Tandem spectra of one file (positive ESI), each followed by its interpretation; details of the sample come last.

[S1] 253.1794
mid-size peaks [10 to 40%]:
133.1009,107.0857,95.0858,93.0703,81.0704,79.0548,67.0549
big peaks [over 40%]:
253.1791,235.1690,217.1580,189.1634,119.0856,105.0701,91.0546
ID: The ion is C15H25O3+. (p = 1.00). Retention 2.5 min.
Peak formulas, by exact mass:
253.1791: C15H25O3+ precursor
235.1690: C15H23O2+ (loss of H2O)
189.1634: C14H21+ (loss of CH2O2 + H2O)
133.1009: C10H13+
119.0856: C9H11+
107.0857: C8H11+
105.0701: C8H9+
95.0858: C7H11+
93.0703: C7H9+
91.0546: C7H7+
81.0704: C6H9+
79.0548: C6H7+
67.0549: C5H7+

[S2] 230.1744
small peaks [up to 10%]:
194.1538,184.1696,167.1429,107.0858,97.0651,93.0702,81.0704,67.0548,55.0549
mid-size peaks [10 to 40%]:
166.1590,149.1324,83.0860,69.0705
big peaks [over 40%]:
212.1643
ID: Ion C12H24NO3+, likely [M+H]+ of C12H23NO3; structure open. Likely class: Fatty Acyls. (p = 0.97). Retention 2.5 min.
Possible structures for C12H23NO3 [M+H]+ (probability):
21% 12-amino-12-oxododecanoic acid, NC(=O)CCCCCCCCCCC(=O)O (in silico)
79% not listed
Peak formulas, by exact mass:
212.1643: C12H22NO2+ (loss of H2O)
194.1538: C12H20NO+ (loss of 2 H2O)
184.1696: C11H22NO+ (loss of CH2O2)
167.1429: C11H19O+ (loss of CH5NO2)
166.1590: C11H20N+ (loss of CH2O2 + H2O)
149.1324: C11H17+ (loss of CH7NO3)
107.0858: C8H11+
97.0651: C6H9O+
93.0702: C7H9+
83.0860: C6H11+
81.0704: C6H9+
69.0705: C5H9+
67.0548: C5H7+
55.0549: C4H7+

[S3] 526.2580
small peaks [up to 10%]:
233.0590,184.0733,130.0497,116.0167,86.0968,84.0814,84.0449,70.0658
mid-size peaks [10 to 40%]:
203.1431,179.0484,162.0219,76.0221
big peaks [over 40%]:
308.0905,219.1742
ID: Ion C25H40N3O7S+, likely [M+H]+ of C25H39N3O7S; structure open. (p = 0.91). Retention 2.6 min.
Possible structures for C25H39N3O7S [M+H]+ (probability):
30% CC(C)(C)c1cc(CSCC(NC(=O)CCC(N)C(=O)O)C(=O)NCC(=O)O)cc(C(C)(C)C)c1O
70% not listed
Peak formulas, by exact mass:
308.0905: C10H18N3O6S+
219.1742: C15H23O+
203.1431: C14H19O+
179.0484: C5H11N2O3S+
162.0219: C5H8NO3S+
116.0167: C4H6NOS+
86.0968: C5H12N+
84.0814: C5H10N+
84.0449: C4H6NO+
76.0221: C2H6NS+

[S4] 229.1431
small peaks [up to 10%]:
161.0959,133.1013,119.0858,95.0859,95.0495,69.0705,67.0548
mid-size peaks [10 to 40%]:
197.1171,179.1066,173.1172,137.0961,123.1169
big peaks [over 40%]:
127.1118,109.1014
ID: Ion C12H21O4+, likely [M+H]+ of C12H20O4; structure open. (p = 0.99). Retention 2.6 min.
Peak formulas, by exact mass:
197.1171: C11H17O3+ (loss of CH4O)
179.1066: C11H15O2+ (loss of CH6O2)
173.1172: C9H17O3+ (loss of C3H4O)
161.0959: C11H13O+ (loss of CH8O3)
137.0961: C9H13O+ (loss of C3H8O3)
133.1013: C10H13+ (loss of C2H8O4)
127.1118: C8H15O+
123.1169: C9H15+
119.0858: C9H11+
109.1014: C8H13+
95.0859: C7H11+
95.0495: C6H7O+
69.0705: C5H9+
67.0548: C5H7+

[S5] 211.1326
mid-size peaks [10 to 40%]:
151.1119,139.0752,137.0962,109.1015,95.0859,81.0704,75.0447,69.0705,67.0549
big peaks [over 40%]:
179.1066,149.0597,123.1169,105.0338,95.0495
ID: The ion is C12H19O3+. (p = 1.00). Retention 2.6 min.
Peak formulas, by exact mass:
179.1066: C11H15O2+ (loss of CH4O)
151.1119: C10H15O+ (loss of C2H4O2)
149.0597: C9H9O2+ (loss of C3H10O)
139.0752: C8H11O2+ (loss of C4H8O)
137.0962: C9H13O+ (loss of C3H6O2)
123.1169: C9H15+ (loss of C3H4O3)
109.1015: C8H13+
105.0338: C7H5O+
95.0859: C7H11+
95.0495: C6H7O+
81.0704: C6H9+
75.0447: C3H7O2+
69.0705: C5H9+
67.0549: C5H7+

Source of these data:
Organism: Golden Syrian hamster
MS platform: Q Exactive Plus
Study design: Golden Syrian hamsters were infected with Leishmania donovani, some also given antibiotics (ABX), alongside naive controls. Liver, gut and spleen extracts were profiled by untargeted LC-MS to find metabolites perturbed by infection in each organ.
Material: liver
Method: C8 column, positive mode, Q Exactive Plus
Health: infected with Leishmania donovani
Treatment: no antibiotics
Study: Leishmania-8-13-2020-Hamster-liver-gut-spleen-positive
